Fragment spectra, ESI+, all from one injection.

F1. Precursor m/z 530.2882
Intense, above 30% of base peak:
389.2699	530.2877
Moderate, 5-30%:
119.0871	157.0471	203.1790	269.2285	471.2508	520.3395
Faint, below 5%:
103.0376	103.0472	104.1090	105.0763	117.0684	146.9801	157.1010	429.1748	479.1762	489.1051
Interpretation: The ion is C26H45NO8P+. Confidence 0.97. RT = 1.4 min.
Assigned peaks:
530.2877: C26H45NO8P+ (precursor)
471.2508: C24H40O7P+ loss of C2H5NO
389.2699: C24H37O4+
269.2285: C20H29+
203.1790: C15H23+

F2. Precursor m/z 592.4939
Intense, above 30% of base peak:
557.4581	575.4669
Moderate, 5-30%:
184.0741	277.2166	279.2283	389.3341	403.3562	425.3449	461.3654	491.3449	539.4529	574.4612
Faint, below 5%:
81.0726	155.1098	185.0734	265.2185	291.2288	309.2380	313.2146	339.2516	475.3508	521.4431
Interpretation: Ion C36H66NO5+, likely [M+NH4]+ of C36H62O5; structure open. Confidence 0.90. RT = 2.7 min.
Assigned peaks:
575.4669: C36H63O5+ loss of NH3
574.4612: C36H62O5+•
557.4581: C36H61O4+ loss of H2O + NH3
461.3654: C29H49O4+
403.3562: C27H47O2+
339.2516: C20H35O4+
277.2166: C18H29O2+

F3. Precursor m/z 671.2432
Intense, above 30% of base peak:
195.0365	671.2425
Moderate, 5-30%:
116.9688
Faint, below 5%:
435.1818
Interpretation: Ion C35H38F3N2O6S+; neutral C35H37F3N2O6S, RDBE 17; structure open. RT = 1.8 min.
Assigned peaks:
671.2425: C35H38F3N2O6S+ (precursor)
116.9688: C3FNOS+•

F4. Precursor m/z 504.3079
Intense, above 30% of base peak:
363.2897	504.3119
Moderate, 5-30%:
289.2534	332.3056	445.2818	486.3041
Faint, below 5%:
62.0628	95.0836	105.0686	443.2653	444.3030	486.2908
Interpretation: Lipid: LPE 20:3 (C25H46NO7P, [M+H]+). RT = 1.6 min.
Assigned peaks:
504.3119: C25H47NO7P+ (precursor)
363.2897: C23H39O3+
289.2534: C20H33O+

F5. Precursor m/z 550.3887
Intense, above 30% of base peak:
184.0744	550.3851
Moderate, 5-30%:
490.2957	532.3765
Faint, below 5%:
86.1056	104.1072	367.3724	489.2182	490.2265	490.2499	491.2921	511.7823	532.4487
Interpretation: lysophosphatidylcholine; LPC 20:1; C28H56NO7P; [M+H]+. RT = 2.4 min.
Assigned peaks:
550.3851: C28H57NO7P+ (precursor)
532.3765: C28H55NO6P+ loss of H2O
184.0744: C5H15NO4P+

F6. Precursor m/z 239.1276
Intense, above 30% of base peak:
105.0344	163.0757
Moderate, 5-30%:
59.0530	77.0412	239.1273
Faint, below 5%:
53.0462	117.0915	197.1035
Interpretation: Ion C13H19O4+, likely [M+H]+ of C13H18O4; structure open. Class: Benzene and substituted derivatives. Confidence 0.95. RT = 0.6 min.
Assigned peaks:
239.1273: C13H19O4+ (precursor)
163.0757: C10H11O2+ loss of C3H8O2
105.0344: C7H5O+

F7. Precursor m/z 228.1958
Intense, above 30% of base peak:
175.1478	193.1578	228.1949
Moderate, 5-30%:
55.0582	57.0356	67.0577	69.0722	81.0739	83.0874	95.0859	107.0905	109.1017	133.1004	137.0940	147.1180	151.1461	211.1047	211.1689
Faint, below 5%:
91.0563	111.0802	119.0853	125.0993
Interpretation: The ion is C13H26NO2+. Class: Fatty Acyls. Confidence 1.00. RT = 0.6 min.
Assigned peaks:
228.1949: C13H26NO2+ (precursor)
211.1689: C13H23O2+ loss of NH3
193.1578: C13H21O+ loss of H2O + NH3
175.1478: C13H19+ loss of 2 H2O + NH3
147.1180: C11H15+ loss of C2H11NO2
133.1004: C10H13+ loss of C3H13NO2
119.0853: C9H11+
111.0802: C7H11O+
109.1017: C8H13+
95.0859: C7H11+

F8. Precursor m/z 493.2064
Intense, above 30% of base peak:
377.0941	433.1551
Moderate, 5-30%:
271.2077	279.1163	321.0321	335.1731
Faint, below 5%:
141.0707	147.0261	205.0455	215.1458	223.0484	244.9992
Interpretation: Not annotated. RT = 2.1 min

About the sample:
Organism listed for the study: Homo sapiens/Rattus norvegicus
Study design: Plasma from obese breast cancer survivors in a clinical weight loss study (low carbohydrate or low fat diet) was profiled by LC-MS, alongside rat plasma and mammary fat pad tissue from a parallel weight loss model.
Method: QTOF positive mode
Study: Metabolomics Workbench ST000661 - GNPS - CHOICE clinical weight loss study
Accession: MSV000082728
